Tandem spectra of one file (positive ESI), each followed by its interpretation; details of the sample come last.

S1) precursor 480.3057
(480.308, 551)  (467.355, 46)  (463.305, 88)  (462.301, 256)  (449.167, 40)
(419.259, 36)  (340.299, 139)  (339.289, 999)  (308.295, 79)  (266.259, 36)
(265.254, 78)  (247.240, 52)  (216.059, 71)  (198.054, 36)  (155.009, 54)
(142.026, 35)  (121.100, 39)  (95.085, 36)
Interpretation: LPE 18:1, C23H46NO7P, [M+H]+; lysophosphatidylethanolamine by its class-specific fragments. The chain is known only by its carbons and double bonds. Elutes at 356 s.
Peak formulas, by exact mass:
  155.009 C3H8O5P+
  308.295 C20H38NO+
  339.289 C21H39O3+
  480.308 precursor

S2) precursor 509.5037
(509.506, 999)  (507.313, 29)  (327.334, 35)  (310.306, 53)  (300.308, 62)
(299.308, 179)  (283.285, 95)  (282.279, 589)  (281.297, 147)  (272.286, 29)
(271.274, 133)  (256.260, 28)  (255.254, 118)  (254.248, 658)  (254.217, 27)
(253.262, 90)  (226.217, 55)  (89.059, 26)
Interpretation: Ion C32H65N2O2+, likely [M+H]+ of C32H64N2O2; structure open. Likely class: Fatty Acyls. Elutes at 582 s.
Possible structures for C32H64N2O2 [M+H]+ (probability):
  0.50 N-[2-(tetradecanoylamino)ethyl]hexadecanamide, CCCCCCCCCCCCCCCC(=O)NCCNC(=O)CCCCCCCCCCCCC
  0.50 none of these
Peak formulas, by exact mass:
  226.217 C14H28NO+
  253.262 C16H33N2+
  254.248 C16H32NO+
  271.274 C16H35N2O+
  282.279 C18H36NO+
  509.506 precursor

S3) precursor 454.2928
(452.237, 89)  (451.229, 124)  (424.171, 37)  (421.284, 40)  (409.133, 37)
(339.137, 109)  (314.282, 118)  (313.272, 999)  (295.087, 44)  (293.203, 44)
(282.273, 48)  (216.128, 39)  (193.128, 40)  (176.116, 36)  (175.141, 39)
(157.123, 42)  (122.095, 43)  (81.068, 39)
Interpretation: Level 3: LPE 16:0 | C21H44NO7P | [M+H]+. The spectrum gives chain length, not branching or attachment site. Elutes at 342 s.
Peak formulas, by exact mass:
  313.272 C19H37O3+

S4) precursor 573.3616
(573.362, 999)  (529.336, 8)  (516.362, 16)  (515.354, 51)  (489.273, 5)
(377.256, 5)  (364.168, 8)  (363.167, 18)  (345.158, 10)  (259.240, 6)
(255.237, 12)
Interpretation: Ion C28H54NaO10+, likely [M+Na]+ of C28H54O10; structure open. Elutes at 414 s.
Possible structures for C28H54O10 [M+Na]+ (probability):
  0.22 CCCCCCCCCCCCCC(=O)OCCOCCOCCOCCOCCOCCOCC(=O)O (in silico)
  0.78 none of these

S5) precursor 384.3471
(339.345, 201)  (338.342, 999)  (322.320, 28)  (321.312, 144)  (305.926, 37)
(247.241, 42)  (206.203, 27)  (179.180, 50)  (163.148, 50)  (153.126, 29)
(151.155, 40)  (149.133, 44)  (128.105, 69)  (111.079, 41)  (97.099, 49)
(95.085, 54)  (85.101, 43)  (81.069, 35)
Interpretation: Ion C23H46NO3+, likely [M+H]+ of C23H45NO3; structure open. Elutes at 462 s.
Peak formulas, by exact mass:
  85.101 C6H13+
  95.085 C7H11+
  111.079 C7H11O+
  149.133 C11H17+
  163.148 C12H19+
  321.312 C22H41O+ (CH5NO2 lost)
  338.342 C22H44NO+ (CH2O2 lost)

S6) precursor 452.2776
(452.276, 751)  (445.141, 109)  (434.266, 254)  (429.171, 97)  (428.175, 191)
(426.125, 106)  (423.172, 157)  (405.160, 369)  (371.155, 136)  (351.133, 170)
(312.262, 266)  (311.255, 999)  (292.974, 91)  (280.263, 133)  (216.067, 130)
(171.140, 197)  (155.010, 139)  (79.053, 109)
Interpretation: Lipid: LPE 16:1 (C21H42NO7P, [M+H]+). Elutes at 326 s.
Peak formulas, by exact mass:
  79.053 C6H7+
  155.010 C3H8O5P+
  280.263 C18H34NO+
  434.266 C21H41NO6P+ (H2O lost)
  452.276 precursor

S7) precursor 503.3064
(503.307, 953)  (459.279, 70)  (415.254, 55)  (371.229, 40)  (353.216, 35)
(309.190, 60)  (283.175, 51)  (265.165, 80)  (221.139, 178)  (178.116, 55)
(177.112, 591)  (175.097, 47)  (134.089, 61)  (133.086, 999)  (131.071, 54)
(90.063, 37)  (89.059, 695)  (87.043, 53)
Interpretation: undecaethylene glycol, C22H46O12, [M+H]+, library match (level 2). SMILES C(COCCOCCOCCOCCOCCOCCO)OCCOCCOCCOCCO. (Organooxygen compounds). Elutes at 169 s.
Peak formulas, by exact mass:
  87.043 C4H7O2+
  89.059 C4H9O2+ from *CCOCCO
  131.071 C6H11O3+
  133.086 C6H13O3+ from *CCOCCOCCO
  175.097 C8H15O4+
  177.112 C8H17O4+ from *CCOCCOCCOCCO
  221.139 C10H21O5+ from *CCOCCOCCOCCOCCO
  265.165 C12H25O6+ from *CCOCCOCCOCCOCCOCCO
  283.175 C12H27O7+ from *OCCOCCOCCOCCOCCOCCO
  503.307 precursor

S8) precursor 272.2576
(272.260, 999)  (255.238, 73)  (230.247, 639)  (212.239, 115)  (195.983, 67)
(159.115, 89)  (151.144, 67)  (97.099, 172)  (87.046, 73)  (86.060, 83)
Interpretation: The ion is C16H34NO2+. Elutes at 361 s.
Possible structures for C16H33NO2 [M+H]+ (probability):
  0.14 N-dodecyl-N-(2-hydroxyethyl)acetamide, CCCCCCCCCCCCN(CCO)C(C)=O
  0.86 none of these
Peak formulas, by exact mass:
  86.060 C4H8NO+
  230.247 C14H32NO+ (C2H2O lost)
  272.260 precursor

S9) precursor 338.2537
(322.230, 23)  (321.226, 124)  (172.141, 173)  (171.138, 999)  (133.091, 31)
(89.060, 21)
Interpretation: The ion is C16H36NO6+. Another ion of the same compound would help confirm this. Elutes at 290 s.
Peak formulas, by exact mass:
  171.138 C10H19O2+
  321.226 C16H33O6+ (NH3 lost)

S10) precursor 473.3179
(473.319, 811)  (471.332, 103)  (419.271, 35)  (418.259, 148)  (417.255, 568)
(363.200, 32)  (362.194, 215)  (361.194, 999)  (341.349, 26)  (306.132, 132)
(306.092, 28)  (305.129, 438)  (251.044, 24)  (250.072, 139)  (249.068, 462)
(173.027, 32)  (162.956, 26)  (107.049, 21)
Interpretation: Ion C29H46O3P+, likely [M+H]+ of C29H45O3P; structure open. Likely class: Benzene and substituted derivatives. Elutes at 502 s.
Possible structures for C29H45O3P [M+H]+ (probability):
  0.25 CC(C)(C)c1ccc(OP(C)(=O)Oc2ccc(C(C)(C)C)cc2C(C)(C)C)c(C(C)(C)C)c1
  0.14 bis(2,4-ditert-butylphenyl) methyl phosphite, COP(Oc1ccc(C(C)(C)C)cc1C(C)(C)C)Oc1ccc(C(C)(C)C)cc1C(C)(C)C
  0.11 Cc1cc(C(C)(C)C)c(OP(O)Oc2ccc(C(C)(C)C)cc2C(C)(C)C)c(C(C)(C)C)c1
  0.50 none of these
Peak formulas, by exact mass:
  305.129 C17H22O3P+
  361.194 C21H30O3P+
  417.255 C25H38O3P+ (C4H8 lost)
  473.319 precursor

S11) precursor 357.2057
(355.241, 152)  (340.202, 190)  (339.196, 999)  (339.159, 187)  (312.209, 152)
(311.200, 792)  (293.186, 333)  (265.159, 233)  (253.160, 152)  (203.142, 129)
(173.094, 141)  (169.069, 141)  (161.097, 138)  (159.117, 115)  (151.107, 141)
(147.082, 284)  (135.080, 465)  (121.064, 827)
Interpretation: The ion is C22H29O4+. Elutes at 247 s.
Possible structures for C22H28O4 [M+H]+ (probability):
  0.12 CC1CC2C3CCC4=CC(=O)C=CC4(C)C3CCC2(C)C1C(=O)C(=O)O
  0.09 CC(=O)C1(OC=O)CCC2C3CCC4=CC(=O)C=CC4(C)C3CCC21C
  0.09 CC1CC2C(CCC3(C)C(C(=O)C(=O)O)CCC23)C2(C)C=CC(=O)C=C12
  0.70 none of these
Peak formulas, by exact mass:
  121.064 C8H9O+
  135.080 C9H11O+
  159.117 C12H15+
  203.142 C14H19O+
  265.159 C19H21O+ (C3H8O3 lost)
  311.200 C21H27O2+ (CH2O2 lost)
  312.209 C21H28O2+•
  339.196 C22H27O3+ (H2O lost)

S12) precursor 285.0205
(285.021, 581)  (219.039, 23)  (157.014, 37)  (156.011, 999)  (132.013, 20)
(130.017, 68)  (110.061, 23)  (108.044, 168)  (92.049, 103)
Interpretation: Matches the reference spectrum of Sulfachloropyridazine. Formula C10H9ClN4O2S, ion [M+H]+, structure Nc1ccc(S(=O)(=O)Nc2ccc(Cl)nn2)cc1. Could also be Sulfaclozine (Nc1ccc(S(=O)(=O)Nc2cncc(Cl)n2)cc1). Elutes at 167 s.
Peak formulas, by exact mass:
  92.049 C6H6N+
  108.044 C6H6NO+
  156.011 C6H6NO2S+
  285.021 precursor

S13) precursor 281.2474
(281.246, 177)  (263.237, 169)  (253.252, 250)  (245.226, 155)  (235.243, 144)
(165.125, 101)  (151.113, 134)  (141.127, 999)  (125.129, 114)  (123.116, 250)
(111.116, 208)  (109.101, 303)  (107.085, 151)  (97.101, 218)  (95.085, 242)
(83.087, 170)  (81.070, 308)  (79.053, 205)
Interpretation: The ion is C18H33O2+. Elutes at 398 s.
Peak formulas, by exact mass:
  81.070 C6H9+
  95.085 C7H11+
  97.101 C7H13+
  107.085 C8H11+
  109.101 C8H13+
  111.116 C8H15+
  123.116 C9H15+
  141.127 C9H17O+
  245.226 C18H29+ (2 H2O lost)
  253.252 C17H33O+ (CO lost)
  263.237 C18H31O+ (H2O lost)
  281.246 precursor

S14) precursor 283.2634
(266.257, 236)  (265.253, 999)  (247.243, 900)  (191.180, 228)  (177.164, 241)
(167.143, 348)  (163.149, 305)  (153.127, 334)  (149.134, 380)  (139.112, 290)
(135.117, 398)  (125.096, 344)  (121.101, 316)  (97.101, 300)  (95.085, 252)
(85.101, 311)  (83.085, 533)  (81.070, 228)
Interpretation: The ion is C18H35O2+. Elutes at 387 s.
Peak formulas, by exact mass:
  81.070 C6H9+
  83.085 C6H11+
  85.101 C6H13+
  95.085 C7H11+
  97.101 C7H13+
  121.101 C9H13+
  125.096 C8H13O+
  135.117 C10H15+
  139.112 C9H15O+
  153.127 C10H17O+
  167.143 C11H19O+
  247.243 C18H31+ (2 H2O lost)
  265.253 C18H33O+ (H2O lost)

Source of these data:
Organism: Homo sapiens
MS platform: maXis
Study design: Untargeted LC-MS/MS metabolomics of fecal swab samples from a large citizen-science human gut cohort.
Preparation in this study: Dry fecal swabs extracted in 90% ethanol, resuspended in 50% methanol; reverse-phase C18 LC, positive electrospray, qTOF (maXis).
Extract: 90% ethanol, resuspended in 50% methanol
Material: feces
Clinical group: unhealthy (not otherwise specified)
Data set: AmericanGut3K dataset
